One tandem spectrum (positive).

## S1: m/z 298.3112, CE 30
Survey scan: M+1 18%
298.3111:100[C19H40NO+ (precursor)] 71.0857:3[C5H11+] 57.0700:3[C4H9+] 83.0855:1[C6H11+] 102.0910:1[C5H12NO+ (loss of C14H28)] 171.9070:1
Result: Ion C19H40NO+, likely [M+H]+ of C19H39NO; structure open. Confidence 0.94. It comes off at 7.1 min.

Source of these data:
Organism or sample type: Chryseobacterium timonianum
MS platform: Thermo Orbitrap Exploris 120
Sample metadata: material: sterilized milk culture; group: psychrophile; treatment: psychrophilic isolate inoculated, 6.5 C for 10 days; strain: isolate C5; method: positive ion mode; chromatography: Reversed phase; ACQUITY UPLC HSS T3 (150 x 2.1mm,1.8um)
Project: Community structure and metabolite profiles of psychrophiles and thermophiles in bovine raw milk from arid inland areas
